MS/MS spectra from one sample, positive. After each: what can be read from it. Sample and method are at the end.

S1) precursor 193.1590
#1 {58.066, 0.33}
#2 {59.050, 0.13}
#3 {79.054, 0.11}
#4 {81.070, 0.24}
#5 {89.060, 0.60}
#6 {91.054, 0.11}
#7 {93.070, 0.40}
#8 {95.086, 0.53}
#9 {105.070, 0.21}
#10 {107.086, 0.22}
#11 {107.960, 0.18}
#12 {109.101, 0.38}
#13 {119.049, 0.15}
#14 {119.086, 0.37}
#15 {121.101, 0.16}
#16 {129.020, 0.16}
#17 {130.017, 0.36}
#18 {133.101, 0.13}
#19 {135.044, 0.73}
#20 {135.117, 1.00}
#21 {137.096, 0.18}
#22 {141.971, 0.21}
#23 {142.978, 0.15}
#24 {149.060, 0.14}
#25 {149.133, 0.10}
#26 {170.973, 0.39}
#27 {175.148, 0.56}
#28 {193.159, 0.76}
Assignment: Ion formula C13H21O+; adduct and structure open. May be an in-source fragment. tR 4.1 min.
Peak assignments: 59.050 C3H7O+ (C10H14 lost); 79.054 C6H7+ (C7H14O lost); 81.070 C6H9+ (C7H12O lost); 91.054 C7H7+ (C6H14O lost); 93.070 C7H9+ (C6H12O lost); 95.086 C7H11+ (C6H10O lost); 105.070 C8H9+ (C5H12O lost); 107.086 C8H11+ (C5H10O lost); 109.101 C8H13+ (C5H8O lost); 119.086 C9H11+ (C4H10O lost); 121.101 C9H13+ (C4H8O lost); 133.101 C10H13+ (C3H8O lost); 135.117 C10H15+ (C3H6O lost); 137.096 C9H13O+ (C4H8 lost); 149.133 C11H17+ (C2H4O lost); 175.148 C13H19+ (H2O lost); 193.159 precursor

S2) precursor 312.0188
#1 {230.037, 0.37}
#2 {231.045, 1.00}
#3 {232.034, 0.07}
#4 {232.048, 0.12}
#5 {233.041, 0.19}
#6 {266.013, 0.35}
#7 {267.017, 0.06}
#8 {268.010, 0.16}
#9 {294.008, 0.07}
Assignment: [M+H]+ of C14H11Cl2NO3: 5-Hydroxy Diclofenac, O=C(O)Cc1cc(O)ccc1Nc1c(Cl)cccc1Cl, or an isomer much like it. Likely class: Benzene and substituted derivatives. tR 4.2 min.
Peak assignments: 230.037 C13H9ClNO+ (CH3ClO2 lost); 231.045 C13H10ClNO+•; 266.013 C13H10Cl2NO+ (CH2O2 lost); 294.008 C14H10Cl2NO2+ (H2O lost)
Possible structures for C14H11Cl2NO3 [M+H]+ (probability): 0.30 4`-Hydroxy Diclofenac, O=C(O)Cc1ccccc1Nc1c(Cl)cc(O)cc1Cl; 0.11 5-Hydroxy Diclofenac, O=C(O)Cc1cc(O)ccc1Nc1c(Cl)cccc1Cl; 0.07 3'-hydroxydiclofenac, O=C(O)Cc1ccccc1Nc1c(Cl)ccc(O)c1Cl; 0.52 none of these

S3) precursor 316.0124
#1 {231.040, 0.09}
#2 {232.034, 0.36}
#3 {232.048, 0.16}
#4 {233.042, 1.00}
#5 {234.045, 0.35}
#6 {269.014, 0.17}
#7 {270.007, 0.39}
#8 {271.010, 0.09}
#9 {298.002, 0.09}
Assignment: No annotation. tR 4.2 min.

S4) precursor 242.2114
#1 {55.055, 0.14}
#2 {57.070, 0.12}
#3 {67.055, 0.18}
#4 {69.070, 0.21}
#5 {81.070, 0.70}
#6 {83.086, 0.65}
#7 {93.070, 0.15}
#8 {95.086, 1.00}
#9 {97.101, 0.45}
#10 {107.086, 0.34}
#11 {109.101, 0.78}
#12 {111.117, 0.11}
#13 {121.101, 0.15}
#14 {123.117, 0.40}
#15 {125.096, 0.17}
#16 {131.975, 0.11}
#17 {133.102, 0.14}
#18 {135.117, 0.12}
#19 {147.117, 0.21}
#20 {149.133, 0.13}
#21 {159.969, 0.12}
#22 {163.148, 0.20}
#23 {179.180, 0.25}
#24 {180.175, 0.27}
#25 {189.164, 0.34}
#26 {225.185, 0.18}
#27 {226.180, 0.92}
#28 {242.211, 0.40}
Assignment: Ion formula C14H28NO2+; adduct and structure open. tR 4.2 min.
Peak assignments: 55.055 C4H7+ (C10H21NO2 lost); 57.070 C4H9+ (C10H19NO2 lost); 67.055 C5H7+ (C9H21NO2 lost); 69.070 C5H9+ (C9H19NO2 lost); 81.070 C6H9+ (C8H19NO2 lost); 83.086 C6H11+ (C8H17NO2 lost); 93.070 C7H9+ (C7H19NO2 lost); 95.086 C7H11+ (C7H17NO2 lost); 97.101 C7H13+ (C7H15NO2 lost); 107.086 C8H11+ (C6H17NO2 lost); 109.101 C8H13+ (C6H15NO2 lost); 111.117 C8H15+ (C6H13NO2 lost); 121.101 C9H13+ (C5H15NO2 lost); 123.117 C9H15+ (C5H13NO2 lost); 125.096 C8H13O+ (C6H15NO lost); 133.102 C10H13+ (C4H15NO2 lost); 147.117 C11H15+ (C3H13NO2 lost); 149.133 C11H17+ (C3H11NO2 lost); 163.148 C12H19+ (C2H9NO2 lost); 179.180 C13H23+ (CH5NO2 lost); 180.175 C12H22N+ (C2H6O2 lost); 189.164 C14H21+ (2 H2O + NH3 lost); 225.185 C14H25O2+ (NH3 lost); 226.180 C13H24NO2+ (CH4 lost); 242.211 precursor

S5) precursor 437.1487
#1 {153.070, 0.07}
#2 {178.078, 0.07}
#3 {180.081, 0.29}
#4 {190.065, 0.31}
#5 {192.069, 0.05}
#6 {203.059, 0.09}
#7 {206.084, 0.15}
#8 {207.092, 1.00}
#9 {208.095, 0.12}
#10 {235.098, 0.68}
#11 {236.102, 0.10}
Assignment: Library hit: Losartan carboxylic acid; C22H21ClN6O2; [M+H]+; CCCCc1nc(Cl)c(C(=O)O)n1Cc1ccc(-c2ccccc2-c2nn[nH]n2)cc1. tR 4.3 min.
Peak assignments: 153.070 C12H9+; 180.081 C13H10N+; 190.065 C14H8N+; 203.059 C8H12ClN2O2+; 206.084 C14H10N2+•; 207.092 C14H11N2+; 235.098 C14H11N4+

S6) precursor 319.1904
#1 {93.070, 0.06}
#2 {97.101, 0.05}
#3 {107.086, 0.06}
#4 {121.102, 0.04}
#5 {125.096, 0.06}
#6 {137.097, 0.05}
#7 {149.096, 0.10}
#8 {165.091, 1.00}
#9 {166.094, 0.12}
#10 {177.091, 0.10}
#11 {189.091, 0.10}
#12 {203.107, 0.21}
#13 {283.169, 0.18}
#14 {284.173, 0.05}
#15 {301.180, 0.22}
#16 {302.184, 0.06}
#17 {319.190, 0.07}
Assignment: Ion formula C19H27O4+; adduct and structure open. tR 4.3 min.
Peak assignments: 93.070 C7H9+; 97.101 C7H13+; 107.086 C8H11+; 121.102 C9H13+ (C10H14O4 lost); 125.096 C8H13O+ (C11H14O3 lost); 137.097 C9H13O+ (C10H14O3 lost); 149.096 C10H13O+ (C9H14O3 lost); 165.091 C10H13O2+ (C9H14O2 lost); 177.091 C11H13O2+ (C8H14O2 lost); 189.091 C12H13O2+ (C7H14O2 lost); 203.107 C13H15O2+ (C6H12O2 lost); 283.169 C19H23O2+ (2 H2O lost); 301.180 C19H25O3+ (H2O lost); 319.190 precursor

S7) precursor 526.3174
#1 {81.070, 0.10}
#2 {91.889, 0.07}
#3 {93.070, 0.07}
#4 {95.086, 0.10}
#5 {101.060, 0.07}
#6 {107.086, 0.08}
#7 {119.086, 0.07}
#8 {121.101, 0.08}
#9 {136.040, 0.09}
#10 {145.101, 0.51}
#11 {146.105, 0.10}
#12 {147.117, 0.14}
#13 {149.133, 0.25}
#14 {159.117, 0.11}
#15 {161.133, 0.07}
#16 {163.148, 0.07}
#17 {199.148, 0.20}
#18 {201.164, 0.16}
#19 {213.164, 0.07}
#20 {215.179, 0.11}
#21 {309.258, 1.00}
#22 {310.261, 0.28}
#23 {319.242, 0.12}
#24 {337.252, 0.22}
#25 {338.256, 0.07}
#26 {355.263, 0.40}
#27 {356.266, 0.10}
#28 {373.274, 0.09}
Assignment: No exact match. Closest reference: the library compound, CC(CCC(=O)NCCS(=O)(=O)O)C1CCC2C3CCC4CC(O)CCC4(C)C3CC(=O)C12C ([M+H]+ 498.2884), shifted by +28.0313 (+C2H4). So [M+H]+ of C28H47NO6S. Treat the relationship as a lead only. tR 4.4 min.
Peak assignments: 81.070 C6H9+; 93.070 C7H9+; 95.086 C7H11+; 107.086 C8H11+; 119.086 C9H11+; 121.101 C9H13+; 145.101 C11H13+; 147.117 C11H15+; 149.133 C11H17+; 159.117 C12H15+; 161.133 C12H17+; 163.148 C12H19+; 199.148 C15H19+; 201.164 C15H21+; 213.164 C16H21+; 215.179 C16H23+; 309.258 C23H33+; 355.263 C24H35O2+ (C4H13NO4S lost)

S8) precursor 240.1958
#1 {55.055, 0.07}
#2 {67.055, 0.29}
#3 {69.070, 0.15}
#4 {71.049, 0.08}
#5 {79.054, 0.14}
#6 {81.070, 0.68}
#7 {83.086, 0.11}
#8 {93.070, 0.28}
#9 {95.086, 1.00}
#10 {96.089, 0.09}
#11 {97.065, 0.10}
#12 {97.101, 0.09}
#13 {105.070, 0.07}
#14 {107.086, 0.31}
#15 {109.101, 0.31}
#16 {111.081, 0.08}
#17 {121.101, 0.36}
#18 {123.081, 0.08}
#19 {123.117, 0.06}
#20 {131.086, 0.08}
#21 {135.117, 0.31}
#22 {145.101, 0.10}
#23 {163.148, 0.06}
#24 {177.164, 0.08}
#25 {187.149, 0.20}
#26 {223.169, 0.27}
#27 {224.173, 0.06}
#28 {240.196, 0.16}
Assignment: Ion formula C14H26NO2+; adduct and structure open. tR 4.4 min.
Peak assignments: 55.055 C4H7+ (C10H19NO2 lost); 67.055 C5H7+ (C9H19NO2 lost); 69.070 C5H9+ (C9H17NO2 lost); 71.049 C4H7O+ (C10H19NO lost); 79.054 C6H7+ (C8H19NO2 lost); 81.070 C6H9+ (C8H17NO2 lost); 83.086 C6H11+ (C8H15NO2 lost); 93.070 C7H9+ (C7H17NO2 lost); 95.086 C7H11+ (C7H15NO2 lost); 97.065 C6H9O+ (C8H17NO lost); 97.101 C7H13+ (C7H13NO2 lost); 105.070 C8H9+ (C6H17NO2 lost); 107.086 C8H11+ (C6H15NO2 lost); 109.101 C8H13+ (C6H13NO2 lost); 111.081 C7H11O+ (C7H15NO lost); 121.101 C9H13+ (C5H13NO2 lost); 123.081 C8H11O+ (C6H15NO lost); 123.117 C9H15+ (C5H11NO2 lost); 131.086 C10H11+ (C4H15NO2 lost); 135.117 C10H15+ (C4H11NO2 lost); 145.101 C11H13+ (C3H13NO2 lost); 163.148 C12H19+ (C2H7NO2 lost); 177.164 C13H21+ (CH5NO2 lost); 187.149 C14H19+ (2 H2O + NH3 lost); 223.169 C14H23O2+ (NH3 lost); 240.196 precursor

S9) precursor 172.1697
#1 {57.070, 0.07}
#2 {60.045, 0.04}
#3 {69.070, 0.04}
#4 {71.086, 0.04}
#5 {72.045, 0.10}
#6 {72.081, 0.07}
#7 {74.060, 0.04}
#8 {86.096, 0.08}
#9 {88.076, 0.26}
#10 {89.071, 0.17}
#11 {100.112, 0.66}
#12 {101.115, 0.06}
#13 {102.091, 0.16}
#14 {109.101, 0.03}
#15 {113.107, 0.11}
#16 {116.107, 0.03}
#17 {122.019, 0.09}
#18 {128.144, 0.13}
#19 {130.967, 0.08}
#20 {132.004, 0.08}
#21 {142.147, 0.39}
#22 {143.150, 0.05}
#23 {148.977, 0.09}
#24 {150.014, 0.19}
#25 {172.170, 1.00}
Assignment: Likely formula C10H21NO ([M+H]+, ion C10H22NO+). tR 4.4 min.
Peak assignments: 57.070 C4H9+ (C6H13NO lost); 60.045 C2H6NO+ (C8H16 lost); 69.070 C5H9+ (C5H13NO lost); 71.086 C5H11+ (C5H11NO lost); 72.045 C3H6NO+ (C7H16 lost); 72.081 C4H10N+ (C6H12O lost); 74.060 C3H8NO+ (C7H14 lost); 86.096 C5H12N+ (C5H10O lost); 88.076 C4H10NO+ (C6H12 lost); 100.112 C6H14N+ (C4H8O lost); 102.091 C5H12NO+ (C5H10 lost); 109.101 C8H13+ (C2H9NO lost); 116.107 C6H14NO+ (C4H8 lost); 128.144 C8H18N+ (C2H4O lost); 172.170 precursor
Possible structures for C10H21NO [M+H]+ (probability): 0.08 N,N-Dimethyloctanamide, CCCCCCCC(=O)N(C)C; 0.05 N-pentylpentanamide, CCCCCNC(=O)CCCC; 0.05 Decanamide, CCCCCCCCCC(N)=O; 0.82 none of these

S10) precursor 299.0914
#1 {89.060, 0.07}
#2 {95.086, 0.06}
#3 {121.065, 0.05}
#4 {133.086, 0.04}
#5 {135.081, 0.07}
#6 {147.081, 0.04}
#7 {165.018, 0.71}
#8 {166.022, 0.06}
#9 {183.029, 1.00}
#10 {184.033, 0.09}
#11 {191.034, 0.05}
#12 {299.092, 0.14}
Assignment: Ion formula C17H15O5+; adduct and structure open. tR 4.5 min.
Peak assignments: 121.065 C8H9O+ (C9H6O4 lost); 135.081 C9H11O+ (C8H4O4 lost); 147.081 C10H11O+ (C7H4O4 lost); 165.018 C8H5O4+ (C9H10O lost); 183.029 C8H7O5+ (C9H8 lost); 191.034 C10H7O4+ (C7H8O lost); 299.092 precursor

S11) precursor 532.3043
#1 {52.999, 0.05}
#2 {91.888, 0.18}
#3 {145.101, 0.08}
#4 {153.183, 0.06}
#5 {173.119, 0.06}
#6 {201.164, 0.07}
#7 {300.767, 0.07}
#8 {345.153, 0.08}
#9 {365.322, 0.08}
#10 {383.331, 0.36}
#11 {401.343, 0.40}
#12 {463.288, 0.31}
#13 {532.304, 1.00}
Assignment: No confident match or formula. tR 4.6 min.

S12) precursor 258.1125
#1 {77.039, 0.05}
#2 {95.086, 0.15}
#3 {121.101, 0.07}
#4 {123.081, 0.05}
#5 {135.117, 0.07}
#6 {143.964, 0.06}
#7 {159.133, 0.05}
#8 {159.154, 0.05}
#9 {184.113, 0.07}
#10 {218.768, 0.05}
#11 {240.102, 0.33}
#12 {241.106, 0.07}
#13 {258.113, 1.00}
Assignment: Ion formula C15H16NO3+; adduct and structure open. tR 4.8 min.
Peak assignments: 77.039 C6H5+ (C9H11NO3 lost); 95.086 C7H11+ (C8H5NO3 lost); 121.101 C9H13+ (C6H3NO3 lost); 123.081 C8H11O+ (C7H5NO2 lost); 184.113 C13H14N+ (C2H2O3 lost); 240.102 C15H14NO2+ (H2O lost); 258.113 precursor

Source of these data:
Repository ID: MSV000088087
